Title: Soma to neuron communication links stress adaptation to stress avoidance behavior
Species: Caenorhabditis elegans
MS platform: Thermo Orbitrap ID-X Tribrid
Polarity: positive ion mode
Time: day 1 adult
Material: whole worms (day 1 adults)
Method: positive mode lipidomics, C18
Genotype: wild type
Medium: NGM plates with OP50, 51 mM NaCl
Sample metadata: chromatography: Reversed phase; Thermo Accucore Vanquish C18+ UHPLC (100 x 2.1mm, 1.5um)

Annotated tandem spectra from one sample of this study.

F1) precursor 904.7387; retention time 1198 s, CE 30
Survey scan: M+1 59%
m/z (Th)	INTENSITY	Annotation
585.488	100	C38H65O4+
95.085	58	C7H11+
131.085	35	C10H11+
121.101	34	C9H13+
201.164	33	C15H21+
119.085	33	C9H11+
109.101	32	C8H13+
161.133	29	C12H17+
105.070	28	C8H9+
133.101	28	C10H13+
135.117	24	C10H15+
145.101	24	C11H13+
107.085	23	C8H11+
159.117	22	C12H15+
117.070	22	C9H9+
583.472	20	C38H63O4+
267.210	19	C20H27+
147.116	18	C11H15+
123.117	17	C9H15+
173.132	16	C13H17+
149.132	16	C11H17+
97.101	14	C7H13+
187.148	14	C14H19+
163.148	13	C12H19+
157.101	12	C12H13+
325.274	11	C20H37O3+
299.258	11	C18H35O3+
337.274	11	C21H37O3+
171.117	11	C13H15+
175.148	11	C13H19+
129.070	11	C10H9+
285.220	10	C20H29O+
185.133	10	C14H17+
361.275	9
621.490	9
111.117	9	C8H15+
ID: triacylglycerol; TG 55:9; C58H94O6; [M+NH4]+. Only the total of carbons and double bonds is known.

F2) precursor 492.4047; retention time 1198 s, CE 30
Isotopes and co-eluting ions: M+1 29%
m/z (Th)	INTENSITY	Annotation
102.128	100	C6H16N+
88.112	11	C5H14N+
60.081	3
103.131	2
116.107	2
71.934	2
ID: Tentative composition C30H54NO4+. Estimated probability 0.65.

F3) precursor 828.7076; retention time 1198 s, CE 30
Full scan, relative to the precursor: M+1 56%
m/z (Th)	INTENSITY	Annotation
95.085	100	C7H11+
109.101	89	C8H13+
534.457	73
135.117	63	C10H15+
121.101	55	C9H13+
123.117	50	C9H15+
562.492	49
532.446	49	C34H60O4+•
570.464	47	C37H62O4+•
107.086	46	C8H11+
93.070	42	C7H9+
586.495	41	C38H66O4+•
149.133	37	C11H17+
119.086	35	C9H11+
133.102	35	C10H13+
533.461	33
163.148	30	C12H19+
598.492	30
560.478	29	C36H64O4+•
531.438	28
159.118	27	C12H15+
161.134	27
508.442	26
91.055	25	C7H7+
97.101	25	C7H13+
561.500	24
572.471	24
569.450	24
131.086	23
184.073	23	C9H12O4+•
173.132	22	C13H17+
299.258	20	C18H35O3+
585.480	20
558.462	20	C36H62O4+•
337.276	19	C24H35N+•
145.099	19
ID: Tentative composition C52H94NO6+.

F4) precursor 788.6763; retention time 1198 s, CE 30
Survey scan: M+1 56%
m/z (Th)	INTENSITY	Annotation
547.469	100
135.117	44	C10H15+
503.411	42
184.074	39
531.443	39
123.117	38	C9H15+
95.085	35	C7H11+
325.275	30
121.101	27	C9H13+
102.128	24	C6H16N+
559.477	22
575.506	22
109.101	22	C8H13+
107.085	21	C8H11+
149.132	19	C11H17+
189.164	19	C14H21+
97.100	19	C7H13+
119.086	16	C9H11+
521.457	15	C33H61O4+
299.915	15
133.101	14	C10H13+
549.499	13
495.428	12
ID: Level 4: C49H90NO6+.

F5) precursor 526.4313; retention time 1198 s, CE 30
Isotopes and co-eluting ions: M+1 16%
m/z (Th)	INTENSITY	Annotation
133.086	100
89.060	89
88.112	34
327.202	25
177.113	16
102.127	15
59.956	8
89.096	8	C5H13O+
ID: Composition C27H60NO8+; not identified further. Class: Organooxygen compounds. Estimated probability 0.99.
